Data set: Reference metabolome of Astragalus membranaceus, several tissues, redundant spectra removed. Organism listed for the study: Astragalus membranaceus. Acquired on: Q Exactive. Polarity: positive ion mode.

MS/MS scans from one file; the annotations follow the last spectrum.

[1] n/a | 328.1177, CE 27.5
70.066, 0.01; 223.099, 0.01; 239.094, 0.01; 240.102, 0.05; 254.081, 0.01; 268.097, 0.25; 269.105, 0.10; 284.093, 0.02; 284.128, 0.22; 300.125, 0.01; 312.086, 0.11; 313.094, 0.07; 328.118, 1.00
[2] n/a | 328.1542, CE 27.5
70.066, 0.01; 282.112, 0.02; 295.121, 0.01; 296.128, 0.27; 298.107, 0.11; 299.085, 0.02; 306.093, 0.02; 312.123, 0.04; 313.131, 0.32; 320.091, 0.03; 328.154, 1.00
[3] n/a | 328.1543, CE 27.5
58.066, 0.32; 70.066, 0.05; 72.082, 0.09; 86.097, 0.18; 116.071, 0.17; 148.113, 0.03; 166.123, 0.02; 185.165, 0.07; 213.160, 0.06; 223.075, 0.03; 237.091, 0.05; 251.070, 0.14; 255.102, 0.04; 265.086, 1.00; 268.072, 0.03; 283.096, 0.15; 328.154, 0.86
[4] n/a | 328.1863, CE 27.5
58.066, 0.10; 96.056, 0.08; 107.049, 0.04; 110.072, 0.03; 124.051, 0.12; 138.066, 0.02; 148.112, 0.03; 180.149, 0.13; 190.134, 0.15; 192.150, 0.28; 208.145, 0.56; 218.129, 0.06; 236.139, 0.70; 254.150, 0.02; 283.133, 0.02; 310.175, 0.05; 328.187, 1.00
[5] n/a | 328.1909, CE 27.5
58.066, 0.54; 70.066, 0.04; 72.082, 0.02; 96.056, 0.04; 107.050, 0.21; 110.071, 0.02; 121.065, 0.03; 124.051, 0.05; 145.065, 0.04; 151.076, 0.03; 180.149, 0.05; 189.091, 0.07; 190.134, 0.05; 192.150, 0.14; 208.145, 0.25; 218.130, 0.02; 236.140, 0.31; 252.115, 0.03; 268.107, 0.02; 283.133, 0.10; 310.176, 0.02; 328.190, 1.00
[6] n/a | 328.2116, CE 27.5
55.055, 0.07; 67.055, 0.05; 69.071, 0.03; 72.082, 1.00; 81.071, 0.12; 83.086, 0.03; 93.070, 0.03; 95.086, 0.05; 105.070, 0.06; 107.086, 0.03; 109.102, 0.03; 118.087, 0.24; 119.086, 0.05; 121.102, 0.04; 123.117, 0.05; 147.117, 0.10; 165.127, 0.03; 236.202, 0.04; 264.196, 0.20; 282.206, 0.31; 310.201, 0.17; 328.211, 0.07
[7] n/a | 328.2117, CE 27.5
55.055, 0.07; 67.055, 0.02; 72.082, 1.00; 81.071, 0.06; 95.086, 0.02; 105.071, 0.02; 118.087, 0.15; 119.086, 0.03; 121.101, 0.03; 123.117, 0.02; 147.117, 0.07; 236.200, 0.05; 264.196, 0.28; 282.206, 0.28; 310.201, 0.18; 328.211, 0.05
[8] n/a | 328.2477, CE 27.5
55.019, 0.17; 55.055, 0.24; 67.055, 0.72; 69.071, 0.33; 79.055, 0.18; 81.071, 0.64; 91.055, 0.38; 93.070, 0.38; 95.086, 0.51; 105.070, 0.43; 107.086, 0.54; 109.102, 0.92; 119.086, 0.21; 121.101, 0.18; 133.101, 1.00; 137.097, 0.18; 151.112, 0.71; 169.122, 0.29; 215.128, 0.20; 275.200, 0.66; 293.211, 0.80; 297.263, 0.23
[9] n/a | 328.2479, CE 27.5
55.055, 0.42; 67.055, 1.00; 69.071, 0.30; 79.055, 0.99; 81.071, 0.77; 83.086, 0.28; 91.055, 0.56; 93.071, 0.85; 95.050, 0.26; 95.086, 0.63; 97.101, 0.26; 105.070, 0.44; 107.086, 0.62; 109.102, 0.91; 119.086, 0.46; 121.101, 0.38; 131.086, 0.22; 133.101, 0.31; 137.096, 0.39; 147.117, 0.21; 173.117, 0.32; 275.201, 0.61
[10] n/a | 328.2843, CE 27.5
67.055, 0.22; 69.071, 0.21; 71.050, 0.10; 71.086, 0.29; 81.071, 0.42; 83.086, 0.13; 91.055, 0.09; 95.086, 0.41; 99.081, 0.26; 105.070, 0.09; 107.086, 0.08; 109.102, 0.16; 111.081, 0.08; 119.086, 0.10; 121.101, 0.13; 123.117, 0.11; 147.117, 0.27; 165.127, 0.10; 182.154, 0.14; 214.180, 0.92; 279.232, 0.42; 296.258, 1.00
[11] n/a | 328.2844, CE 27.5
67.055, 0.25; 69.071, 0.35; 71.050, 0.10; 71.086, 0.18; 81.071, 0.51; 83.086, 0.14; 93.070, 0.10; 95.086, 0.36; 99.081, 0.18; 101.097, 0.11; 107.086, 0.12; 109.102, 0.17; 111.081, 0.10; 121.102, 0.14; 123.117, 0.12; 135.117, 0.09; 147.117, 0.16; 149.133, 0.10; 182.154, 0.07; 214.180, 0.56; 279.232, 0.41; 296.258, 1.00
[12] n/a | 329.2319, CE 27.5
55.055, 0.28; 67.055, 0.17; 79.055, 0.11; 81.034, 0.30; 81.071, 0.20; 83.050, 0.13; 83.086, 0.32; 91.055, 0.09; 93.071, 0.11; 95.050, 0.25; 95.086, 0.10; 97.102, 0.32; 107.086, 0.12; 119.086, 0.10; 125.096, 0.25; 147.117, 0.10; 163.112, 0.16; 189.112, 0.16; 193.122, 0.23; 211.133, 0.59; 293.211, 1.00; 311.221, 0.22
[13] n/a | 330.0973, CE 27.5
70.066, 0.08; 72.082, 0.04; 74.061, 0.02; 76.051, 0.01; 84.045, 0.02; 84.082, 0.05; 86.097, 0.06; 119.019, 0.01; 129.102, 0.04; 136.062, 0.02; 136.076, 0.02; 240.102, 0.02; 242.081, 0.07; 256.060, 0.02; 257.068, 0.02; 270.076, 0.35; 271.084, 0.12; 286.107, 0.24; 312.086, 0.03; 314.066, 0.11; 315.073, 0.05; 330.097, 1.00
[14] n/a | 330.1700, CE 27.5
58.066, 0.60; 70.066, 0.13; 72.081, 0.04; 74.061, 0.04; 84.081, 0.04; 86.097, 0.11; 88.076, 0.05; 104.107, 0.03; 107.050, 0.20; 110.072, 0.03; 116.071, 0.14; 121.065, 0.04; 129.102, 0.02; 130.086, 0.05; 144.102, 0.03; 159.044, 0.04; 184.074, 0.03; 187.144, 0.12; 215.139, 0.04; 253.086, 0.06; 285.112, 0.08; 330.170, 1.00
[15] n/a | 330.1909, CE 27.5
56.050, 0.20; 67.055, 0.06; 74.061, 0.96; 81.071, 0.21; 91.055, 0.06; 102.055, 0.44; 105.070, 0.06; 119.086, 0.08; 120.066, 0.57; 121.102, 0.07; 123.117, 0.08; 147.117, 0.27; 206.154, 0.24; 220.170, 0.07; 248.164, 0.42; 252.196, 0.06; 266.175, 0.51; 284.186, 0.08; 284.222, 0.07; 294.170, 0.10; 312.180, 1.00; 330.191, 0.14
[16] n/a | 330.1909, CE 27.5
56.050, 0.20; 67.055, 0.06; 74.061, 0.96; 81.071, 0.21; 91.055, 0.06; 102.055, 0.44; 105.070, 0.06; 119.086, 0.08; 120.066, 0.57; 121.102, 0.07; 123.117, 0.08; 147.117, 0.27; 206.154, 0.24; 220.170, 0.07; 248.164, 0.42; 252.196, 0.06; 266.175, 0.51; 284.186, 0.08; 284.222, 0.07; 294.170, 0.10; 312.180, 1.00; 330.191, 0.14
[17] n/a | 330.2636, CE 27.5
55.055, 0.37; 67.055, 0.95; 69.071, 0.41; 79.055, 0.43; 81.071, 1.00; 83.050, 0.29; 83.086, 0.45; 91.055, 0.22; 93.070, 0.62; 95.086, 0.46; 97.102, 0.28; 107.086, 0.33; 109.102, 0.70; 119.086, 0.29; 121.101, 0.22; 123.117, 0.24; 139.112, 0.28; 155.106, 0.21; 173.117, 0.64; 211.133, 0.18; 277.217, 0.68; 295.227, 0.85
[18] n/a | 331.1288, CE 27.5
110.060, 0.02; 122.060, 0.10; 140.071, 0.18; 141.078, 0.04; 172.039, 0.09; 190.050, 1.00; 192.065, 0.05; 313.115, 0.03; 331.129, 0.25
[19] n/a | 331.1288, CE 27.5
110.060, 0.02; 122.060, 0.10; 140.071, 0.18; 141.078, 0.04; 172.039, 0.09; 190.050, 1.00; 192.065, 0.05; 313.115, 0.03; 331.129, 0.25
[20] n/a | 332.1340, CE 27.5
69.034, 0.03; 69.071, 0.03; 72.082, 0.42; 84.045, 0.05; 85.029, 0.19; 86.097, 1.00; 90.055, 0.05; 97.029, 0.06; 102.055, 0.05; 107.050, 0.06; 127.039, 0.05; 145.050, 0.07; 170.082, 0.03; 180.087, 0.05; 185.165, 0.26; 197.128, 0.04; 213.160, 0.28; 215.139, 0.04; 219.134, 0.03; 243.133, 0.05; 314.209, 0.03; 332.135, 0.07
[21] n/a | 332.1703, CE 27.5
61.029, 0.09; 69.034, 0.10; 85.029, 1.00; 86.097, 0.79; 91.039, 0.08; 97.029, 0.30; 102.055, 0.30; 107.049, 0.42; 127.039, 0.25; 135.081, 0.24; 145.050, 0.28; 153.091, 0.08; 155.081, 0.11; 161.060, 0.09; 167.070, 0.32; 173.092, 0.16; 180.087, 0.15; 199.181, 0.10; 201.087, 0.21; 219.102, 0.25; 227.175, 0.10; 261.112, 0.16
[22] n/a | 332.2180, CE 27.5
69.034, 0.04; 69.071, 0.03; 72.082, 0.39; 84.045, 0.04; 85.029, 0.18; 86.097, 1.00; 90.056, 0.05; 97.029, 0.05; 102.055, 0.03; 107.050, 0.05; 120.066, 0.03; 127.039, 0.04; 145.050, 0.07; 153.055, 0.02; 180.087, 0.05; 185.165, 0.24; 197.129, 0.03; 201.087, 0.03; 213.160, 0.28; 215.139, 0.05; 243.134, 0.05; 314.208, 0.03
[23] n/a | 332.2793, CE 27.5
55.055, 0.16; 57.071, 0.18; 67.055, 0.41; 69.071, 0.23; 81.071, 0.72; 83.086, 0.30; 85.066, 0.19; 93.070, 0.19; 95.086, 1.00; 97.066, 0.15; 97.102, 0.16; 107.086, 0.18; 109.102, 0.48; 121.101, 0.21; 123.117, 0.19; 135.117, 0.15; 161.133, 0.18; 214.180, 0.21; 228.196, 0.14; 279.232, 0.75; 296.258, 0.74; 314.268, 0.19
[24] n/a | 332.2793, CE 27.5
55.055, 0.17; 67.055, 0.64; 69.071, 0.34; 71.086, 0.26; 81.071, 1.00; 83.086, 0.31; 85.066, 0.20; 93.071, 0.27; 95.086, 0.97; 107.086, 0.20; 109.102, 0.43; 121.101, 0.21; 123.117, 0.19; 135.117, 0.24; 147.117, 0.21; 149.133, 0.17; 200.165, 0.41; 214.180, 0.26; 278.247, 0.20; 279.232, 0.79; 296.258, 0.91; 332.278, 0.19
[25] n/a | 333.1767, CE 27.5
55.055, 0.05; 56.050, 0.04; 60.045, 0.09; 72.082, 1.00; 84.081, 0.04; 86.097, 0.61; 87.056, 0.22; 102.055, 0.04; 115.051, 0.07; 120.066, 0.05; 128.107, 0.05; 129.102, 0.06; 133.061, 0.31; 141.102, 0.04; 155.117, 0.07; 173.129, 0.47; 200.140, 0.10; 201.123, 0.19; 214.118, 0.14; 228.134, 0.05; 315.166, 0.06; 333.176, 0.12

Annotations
1 (328.1177): Formula only (level 4): C18H17NO5, [M+H]+.
Annotated peaks: 328.118 = precursor; 312.086 = C17H14NO5+ (CH4 lost); 284.128 = C17H18NO3+ (CO2 lost); 284.093 = C16H14NO4+ (C2H4O lost); 269.105 = C16H15NO3+•; 268.097 = C16H14NO3+ (C2H4O2 lost); 240.102 = C15H14NO2+ (C3H4O3 lost)
2 (328.1542): The ion is C19H22NO4+.
Annotated peaks: 328.154 = precursor; 313.131 = C18H19NO4+•; 312.123 = C18H18NO4+ (CH4 lost); 298.107 = C17H16NO4+ (C2H6 lost); 296.128 = C18H18NO3+ (CH4O lost); 282.112 = C17H16NO3+ (C2H6O lost)
3 (328.1543): Ion C19H22NO4+, likely [M]+ of C19H22NO4; structure open.
Candidates, with the chance of each: COc1ccc2c(c1O)-c1c(O)c(O)cc3c1C(C2)[N+](C)(C)CC3 as [M]+ (in silico) (0.12); COc1cc2c3c(c1[O-])-c1cc(O)c(O)cc1CC3[N+](C)(C)CC2 as [M+H]+ (0.05); COc1c(O)cc2c3c1-c1c(ccc(O)c1O)CC3[N+](C)(C)CC2 as [M]+ (in silico) (0.04); COc1cc2c(cc1O)CC1c3c(cc(O)c(O)c3-2)CC[N+]1(C)C as [M]+ (in silico) (0.04); none of these (0.75)
Annotated peaks: 328.154 = precursor; 283.096 = C17H15O4+ (C2H7N lost); 265.086 = C17H13O3+ (C2H9NO lost); 255.102 = C16H15O3+ (C3H7NO lost); 251.070 = C16H11O3+ (C3H11NO lost); 237.091 = C16H13O2+ (C3H9NO2 lost); 116.071 = C5H10NO2+; 86.097 = C5H12N+; 72.082 = C4H10N+; 70.066 = C4H8N+; 58.066 = C3H8N+
4 (328.1863): Tentative composition C15H26N3O5+.
Annotated peaks: 328.187 = precursor; 236.139 = C12H18N3O2+ (C3H8O3 lost); 218.129 = C12H16N3O+; 208.145 = C11H18N3O+; 192.150 = C11H18N3+; 190.134 = C11H16N3+; 180.149 = C10H18N3+; 148.112 = C10H14N+; 124.051 = C5H6N3O+; 110.072 = C5H8N3+; 107.049 = C7H7O+; 96.056 = C4H6N3+; 58.066 = C3H8N+
5 (328.1909): The ion is C20H26NO3+.
Annotated peaks: 328.190 = precursor; 283.133 = C18H19O3+ (C2H7N lost); 189.091 = C12H13O2+; 151.076 = C9H11O2+; 145.065 = C10H9O+; 121.065 = C8H9O+; 107.050 = C7H7O+; 70.066 = C4H8N+; 58.066 = C3H8N+
6 (328.2116): The ion is C17H30NO5+. Likely class: Carboxylic acids and derivatives.
Annotated peaks: 328.211 = precursor; 310.201 = C17H28NO4+ (H2O lost); 282.206 = C16H28NO3+ (CH2O2 lost); 264.196 = C16H26NO2+ (CH2O2 + H2O lost); 147.117 = C11H15+; 123.117 = C9H15+; 119.086 = C9H11+; 118.087 = C5H12NO2+; 105.070 = C8H9+; 95.086 = C7H11+; 81.071 = C6H9+; 72.082 = C4H10N+; 67.055 = C5H7+; 55.055 = C4H7+
7 (328.2117): The ion is C17H30NO5+. Likely class: Carboxylic acids and derivatives.
Annotated peaks: 328.211 = precursor; 310.201 = C17H28NO4+ (H2O lost); 282.206 = C16H28NO3+ (CH2O2 lost); 264.196 = C16H26NO2+ (CH2O2 + H2O lost); 236.200 = C15H26NO+ (C2H4O4 lost); 147.117 = C11H15+; 118.087 = C5H12NO2+; 81.071 = C6H9+; 72.082 = C4H10N+; 55.055 = C4H7+
8 (328.2477): Ion C18H34NO4+, likely [M+NH4]+ of C18H30O4; structure open.
Annotated peaks: 293.211 = C18H29O3+ (H2O + NH3 lost); 275.200 = C18H27O2+ (2 H2O + NH3 lost); 215.128 = C11H19O4+; 169.122 = C10H17O2+; 151.112 = C10H15O+; 137.097 = C9H13O+; 133.101 = C10H13+; 121.101 = C9H13+; 119.086 = C9H11+; 109.102 = C8H13+; 107.086 = C8H11+; 105.070 = C8H9+; 95.086 = C7H11+; 93.070 = C7H9+; 91.055 = C7H7+; 81.071 = C6H9+; 79.055 = C6H7+; 69.071 = C5H9+; 67.055 = C5H7+; 55.055 = C4H7+; 55.019 = C3H3O+
9 (328.2479): Ion C18H34NO4+, likely [M+NH4]+ of C18H30O4; structure open.
Annotated peaks: 275.201 = C18H27O2+ (2 H2O + NH3 lost); 173.117 = C9H17O3+; 147.117 = C11H15+; 137.096 = C9H13O+; 133.101 = C10H13+; 131.086 = C10H11+; 121.101 = C9H13+; 119.086 = C9H11+; 109.102 = C8H13+; 107.086 = C8H11+; 105.070 = C8H9+; 97.101 = C7H13+; 95.086 = C7H11+; 95.050 = C6H7O+; 93.071 = C7H9+; 91.055 = C7H7+; 83.086 = C6H11+; 81.071 = C6H9+; 79.055 = C6H7+; 69.071 = C5H9+; 67.055 = C5H7+; 55.055 = C4H7+
10 (328.2843): The ion is C19H38NO3+.
Annotated peaks: 296.258 = C18H34NO2+ (CH4O lost); 279.232 = C18H31O2+ (CH7NO lost); 214.180 = C12H24NO2+; 182.154 = C11H20NO+; 165.127 = C11H17O+; 147.117 = C11H15+; 123.117 = C9H15+; 121.101 = C9H13+; 119.086 = C9H11+; 111.081 = C7H11O+; 109.102 = C8H13+; 107.086 = C8H11+; 105.070 = C8H9+; 99.081 = C6H11O+; 95.086 = C7H11+; 91.055 = C7H7+; 83.086 = C6H11+; 81.071 = C6H9+; 71.086 = C5H11+; 71.050 = C4H7O+; 69.071 = C5H9+; 67.055 = C5H7+
11 (328.2844): The ion is C19H38NO3+.
Annotated peaks: 296.258 = C18H34NO2+ (CH4O lost); 279.232 = C18H31O2+ (CH7NO lost); 214.180 = C12H24NO2+; 182.154 = C11H20NO+; 149.133 = C11H17+; 147.117 = C11H15+; 135.117 = C10H15+; 123.117 = C9H15+; 121.102 = C9H13+; 111.081 = C7H11O+; 109.102 = C8H13+; 107.086 = C8H11+; 101.097 = C6H13O+; 99.081 = C6H11O+; 95.086 = C7H11+; 93.070 = C7H9+; 83.086 = C6H11+; 81.071 = C6H9+; 71.086 = C5H11+; 71.050 = C4H7O+; 69.071 = C5H9+; 67.055 = C5H7+
12 (329.2319): The ion is C18H33O5+.
Annotated peaks: 311.221 = C18H31O4+ (H2O lost); 293.211 = C18H29O3+ (2 H2O lost); 211.133 = C12H19O3+; 189.112 = C9H17O4+; 163.112 = C11H15O+; 147.117 = C11H15+; 125.096 = C8H13O+; 119.086 = C9H11+; 107.086 = C8H11+; 97.102 = C7H13+; 95.086 = C7H11+; 95.050 = C6H7O+; 93.071 = C7H9+; 91.055 = C7H7+; 83.086 = C6H11+; 83.050 = C5H7O+; 81.071 = C6H9+; 81.034 = C5H5O+; 79.055 = C6H7+; 67.055 = C5H7+; 55.055 = C4H7+
13 (330.0973): The ion is C17H16NO6+.
Annotated peaks: 330.097 = precursor; 315.073 = C16H13NO6+•; 314.066 = C16H12NO6+ (CH4 lost); 271.084 = C15H13NO4+•; 270.076 = C15H12NO4+ (C2H4O2 lost); 256.060 = C14H10NO4+ (C3H6O2 lost); 242.081 = C14H12NO3+ (C3H4O3 lost); 240.102 = C15H14NO2+ (C2H2O4 lost); 136.076 = C8H10NO+; 84.082 = C5H10N+; 84.045 = C4H6NO+; 74.061 = C3H8NO+; 70.066 = C4H8N+
14 (330.1700): Ion C19H24NO4+, likely [M]+ of C19H24NO4; structure open. Likely class: Isoquinolines and derivatives.
Candidates for C19H24NO4 [M]+, with the chance of each: COc1c(O)cc2c(c1O)C(Cc1ccc(O)cc1)[N+](C)(C)CC2 (in silico) (0.08); COc1cc2c(c(O)c1O)C(Cc1ccc(O)cc1)[N+](C)(C)CC2 (in silico) (0.04); COc1c(O)cc2c(c1O)CC[N+](C)(C)C2Cc1ccc(O)cc1 (in silico) (0.04); none of these (0.84)
Annotated peaks: 330.170 = precursor; 285.112 = C17H17O4+ (C2H7N lost); 253.086 = C16H13O3+ (C3H11NO lost); 159.044 = C10H7O2+; 144.102 = C7H14NO2+; 130.086 = C6H12NO2+; 121.065 = C8H9O+; 116.071 = C5H10NO2+; 107.050 = C7H7O+; 104.107 = C5H14NO+; 88.076 = C4H10NO+; 86.097 = C5H12N+; 84.081 = C5H10N+; 74.061 = C3H8NO+; 72.081 = C4H10N+; 70.066 = C4H8N+; 58.066 = C3H8N+
15 (330.1909): Ion C16H28NO6+, likely [M+H]+ of C16H27NO6; structure open. Likely class: Carboxylic acids and derivatives.
Annotated peaks: 330.191 = precursor; 312.180 = C16H26NO5+ (H2O lost); 294.170 = C16H24NO4+ (2 H2O lost); 284.186 = C15H26NO4+ (CH2O2 lost); 266.175 = C15H24NO3+ (CH2O2 + H2O lost); 252.196 = C15H26NO2+ (CH2O4 lost); 248.164 = C15H22NO2+ (CH6O4 lost); 220.170 = C14H22NO+; 206.154 = C13H20NO+; 147.117 = C11H15+; 123.117 = C9H15+; 121.102 = C9H13+; 120.066 = C4H10NO3+; 119.086 = C9H11+; 105.070 = C8H9+; 102.055 = C4H8NO2+; 91.055 = C7H7+; 81.071 = C6H9+; 74.061 = C3H8NO+; 67.055 = C5H7+; 56.050 = C3H6N+
16 (330.1909): Ion C16H28NO6+, likely [M+H]+ of C16H27NO6; structure open. Likely class: Carboxylic acids and derivatives.
Annotated peaks: 330.191 = precursor; 312.180 = C16H26NO5+ (H2O lost); 294.170 = C16H24NO4+ (2 H2O lost); 284.186 = C15H26NO4+ (CH2O2 lost); 266.175 = C15H24NO3+ (CH2O2 + H2O lost); 252.196 = C15H26NO2+ (CH2O4 lost); 248.164 = C15H22NO2+ (CH6O4 lost); 220.170 = C14H22NO+; 206.154 = C13H20NO+; 147.117 = C11H15+; 123.117 = C9H15+; 121.102 = C9H13+; 120.066 = C4H10NO3+; 119.086 = C9H11+; 105.070 = C8H9+; 102.055 = C4H8NO2+; 91.055 = C7H7+; 81.071 = C6H9+; 74.061 = C3H8NO+; 67.055 = C5H7+; 56.050 = C3H6N+
17 (330.2636): Ion C18H36NO4+, likely [M+NH4]+ of C18H32O4; structure open.
Annotated peaks: 295.227 = C18H31O3+ (H2O + NH3 lost); 277.217 = C18H29O2+ (2 H2O + NH3 lost); 173.117 = C9H17O3+; 155.106 = C9H15O2+; 139.112 = C9H15O+; 123.117 = C9H15+; 121.101 = C9H13+; 119.086 = C9H11+; 109.102 = C8H13+; 107.086 = C8H11+; 97.102 = C7H13+; 95.086 = C7H11+; 93.070 = C7H9+; 91.055 = C7H7+; 83.086 = C6H11+; 83.050 = C5H7O+; 81.071 = C6H9+; 79.055 = C6H7+; 69.071 = C5H9+; 67.055 = C5H7+; 55.055 = C4H7+
18 (331.1288): Tentative composition C17H19N2O5+.
Annotated peaks: 331.129 = precursor; 192.065 = C10H10NO3+; 190.050 = C10H8NO3+; 172.039 = C10H6NO2+; 140.071 = C7H10NO2+; 122.060 = C7H8NO+
19 (331.1288): Tentative composition C17H19N2O5+.
Annotated peaks: 331.129 = precursor; 192.065 = C10H10NO3+; 190.050 = C10H8NO3+; 172.039 = C10H6NO2+; 140.071 = C7H10NO2+; 122.060 = C7H8NO+
20 (332.1340): The ion is C14H22NO8+.
Annotated peaks: 332.135 = precursor; 180.087 = C6H14NO5+; 145.050 = C6H9O4+; 127.039 = C6H7O3+; 107.050 = C7H7O+; 97.029 = C5H5O2+; 85.029 = C4H5O2+
21 (332.1703): The ion is C15H26NO7+.
Annotated peaks: 261.112 = C15H17O4+ (H9NO3 lost); 219.102 = C13H15O3+; 180.087 = C6H14NO5+; 167.070 = C9H11O3+; 161.060 = C10H9O2+; 153.091 = C9H13O2+; 145.050 = C6H9O4+; 135.081 = C9H11O+; 127.039 = C6H7O3+; 107.049 = C7H7O+; 97.029 = C5H5O2+; 91.039 = C3H7O3+; 85.029 = C4H5O2+; 69.034 = C4H5O+; 61.029 = C2H5O2+
22 (332.2180): Ion C15H30N3O5+, likely [M+H]+ of C15H29N3O5; structure open.
Candidates for C15H29N3O5 [M+H]+, with the chance of each: Leu-Val-Thr, CC(C)CC(N)C(=O)NC(C(=O)NC(C(=O)O)C(C)O)C(C)C (0.08); Ile-Val-Thr, CCC(C)C(N)C(=O)NC(C(=O)NC(C(=O)O)C(C)O)C(C)C (0.03); none of these (0.89)
Annotated peaks: 243.134 = C11H19N2O4+ (C4H11NO lost); 215.139 = C10H19N2O3+; 213.160 = C11H21N2O2+; 185.165 = C10H21N2O+; 180.087 = C6H14NO5+; 145.050 = C6H9O4+; 107.050 = C7H7O+; 97.029 = C5H5O2+; 90.056 = C3H8NO2+; 86.097 = C5H12N+; 85.029 = C4H5O2+; 72.082 = C4H10N+
23 (332.2793): The ion is C18H38NO4+.
Annotated peaks: 314.268 = C18H36NO3+ (H2O lost); 296.258 = C18H34NO2+ (2 H2O lost); 279.232 = C18H31O2+ (2 H2O + NH3 lost); 228.196 = C13H26NO2+; 214.180 = C12H24NO2+; 161.133 = C12H17+; 135.117 = C10H15+; 123.117 = C9H15+; 121.101 = C9H13+; 109.102 = C8H13+; 107.086 = C8H11+; 97.102 = C7H13+; 97.066 = C6H9O+; 95.086 = C7H11+; 93.070 = C7H9+; 85.066 = C5H9O+; 83.086 = C6H11+; 81.071 = C6H9+; 69.071 = C5H9+; 67.055 = C5H7+; 57.071 = C4H9+; 55.055 = C4H7+
24 (332.2793): The ion is C18H38NO4+.
Annotated peaks: 332.278 = precursor; 296.258 = C18H34NO2+ (2 H2O lost); 279.232 = C18H31O2+ (2 H2O + NH3 lost); 214.180 = C12H24NO2+; 200.165 = C11H22NO2+; 149.133 = C11H17+; 147.117 = C11H15+; 135.117 = C10H15+; 123.117 = C9H15+; 121.101 = C9H13+; 109.102 = C8H13+; 107.086 = C8H11+; 95.086 = C7H11+; 93.071 = C7H9+; 85.066 = C5H9O+; 83.086 = C6H11+; 81.071 = C6H9+; 71.086 = C5H11+; 69.071 = C5H9+; 67.055 = C5H7+; 55.055 = C4H7+
25 (333.1767): Ion C13H25N4O6+, likely [M+H]+ of C13H24N4O6; structure open.
Annotated peaks: 333.176 = precursor; 228.134 = C10H18N3O3+; 214.118 = C9H16N3O3+; 201.123 = C9H17N2O3+; 200.140 = C9H18N3O2+; 173.129 = C8H17N2O2+; 155.117 = C8H15N2O+; 141.102 = C7H13N2O+; 133.061 = C4H9N2O3+; 129.102 = C6H13N2O+; 128.107 = C7H14NO+; 120.066 = C4H10NO3+; 115.051 = C4H7N2O2+; 102.055 = C4H8NO2+; 87.056 = C3H7N2O+; 86.097 = C5H12N+; 72.082 = C4H10N+; 60.045 = C2H6NO+; 55.055 = C4H7+
